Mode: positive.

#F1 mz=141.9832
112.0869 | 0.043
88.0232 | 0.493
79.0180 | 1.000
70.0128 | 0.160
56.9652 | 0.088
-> No annotation. It comes off at 416 s.

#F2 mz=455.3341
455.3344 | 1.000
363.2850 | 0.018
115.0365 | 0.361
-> Ion C24H48NaO6+, likely [M+Na]+ of C24H48O6; structure open. (p = 0.99). It comes off at 418 s.
Peak formulas, by exact mass: 115.0365: C3H8NaO3+; 455.3344: C24H48NaO6+ precursor

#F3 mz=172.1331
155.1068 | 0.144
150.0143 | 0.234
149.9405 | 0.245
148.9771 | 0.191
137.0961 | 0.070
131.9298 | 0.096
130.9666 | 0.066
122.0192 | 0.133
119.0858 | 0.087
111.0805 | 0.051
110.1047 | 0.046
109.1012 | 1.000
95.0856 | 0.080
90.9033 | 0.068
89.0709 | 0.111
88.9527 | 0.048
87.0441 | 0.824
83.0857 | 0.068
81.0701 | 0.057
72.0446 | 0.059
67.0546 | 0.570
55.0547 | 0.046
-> The ion is C9H18NO2+. Possibly formed in the source. (p = 1.00). It comes off at 424 s.
Peak formulas, by exact mass: 55.0547: C4H7+ (loss of C5H11NO2); 67.0546: C5H7+ (loss of C4H11NO2); 81.0701: C6H9+ (loss of C3H9NO2); 83.0857: C6H11+ (loss of C3H7NO2); 87.0441: C4H7O2+ (loss of C5H11N); 95.0856: C7H11+ (loss of C2H7NO2); 109.1012: C8H13+ (loss of CH5NO2); 111.0805: C7H11O+ (loss of C2H7NO); 119.0858: C9H11+ (loss of 2 H2O + NH3); 137.0961: C9H13O+ (loss of H2O + NH3); 155.1068: C9H15O2+ (loss of NH3)

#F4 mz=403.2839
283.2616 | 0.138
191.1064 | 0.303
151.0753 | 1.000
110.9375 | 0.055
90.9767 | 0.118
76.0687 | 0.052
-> The ion is C25H39O4+. (p = 0.98). It comes off at 426 s.
Peak formulas, by exact mass: 151.0753: C9H11O2+; 191.1064: C12H15O2+

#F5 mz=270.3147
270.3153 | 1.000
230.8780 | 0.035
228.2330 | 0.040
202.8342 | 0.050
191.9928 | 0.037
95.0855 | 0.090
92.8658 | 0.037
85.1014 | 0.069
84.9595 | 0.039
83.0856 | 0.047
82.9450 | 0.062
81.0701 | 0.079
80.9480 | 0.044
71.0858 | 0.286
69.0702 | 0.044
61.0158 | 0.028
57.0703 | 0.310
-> The ion is C18H40N+. (p = 0.99). It comes off at 427 s.
Peak formulas, by exact mass: 57.0703: C4H9+; 69.0702: C5H9+; 71.0858: C5H11+ (loss of C13H29N); 83.0856: C6H11+ (loss of C12H29N); 85.1014: C6H13+ (loss of C12H27N); 270.3153: C18H40N+ precursor

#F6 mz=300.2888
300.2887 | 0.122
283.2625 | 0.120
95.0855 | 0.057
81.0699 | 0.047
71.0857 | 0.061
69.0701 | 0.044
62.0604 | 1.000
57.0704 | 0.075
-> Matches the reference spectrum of Palmitoylethanolamide. Formula C18H37NO2, ion [M+H]+, structure CCCCCCCCCCCCCCCC(=O)NCCO. Chain isomers are possible. It comes off at 432 s.
Peak formulas, by exact mass: 57.0704: C4H9+; 62.0604: C2H8NO+; 69.0701: C5H9+; 71.0857: C5H11+; 81.0699: C6H9+; 95.0855: C7H11+; 283.2625: C18H35O2+ (loss of NH3); 300.2887: C18H38NO2+ precursor

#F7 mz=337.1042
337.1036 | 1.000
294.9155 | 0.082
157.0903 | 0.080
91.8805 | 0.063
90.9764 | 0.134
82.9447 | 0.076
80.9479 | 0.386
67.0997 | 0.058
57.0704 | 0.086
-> Not annotated. It comes off at 434 s.

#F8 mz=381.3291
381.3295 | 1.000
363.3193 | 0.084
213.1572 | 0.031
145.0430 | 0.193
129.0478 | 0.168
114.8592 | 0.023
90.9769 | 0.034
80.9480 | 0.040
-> Not annotated. It comes off at 437 s.

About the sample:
Organism or sample type: Mus musculus
MS platform: Q Exactive
Preparation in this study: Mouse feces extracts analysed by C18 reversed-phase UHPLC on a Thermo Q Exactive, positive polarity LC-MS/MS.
Sample metadata: material: feces; medium: high-fat diet; genotype: Fpr1 knockout
Data set: SEED - Fpr1
Tags: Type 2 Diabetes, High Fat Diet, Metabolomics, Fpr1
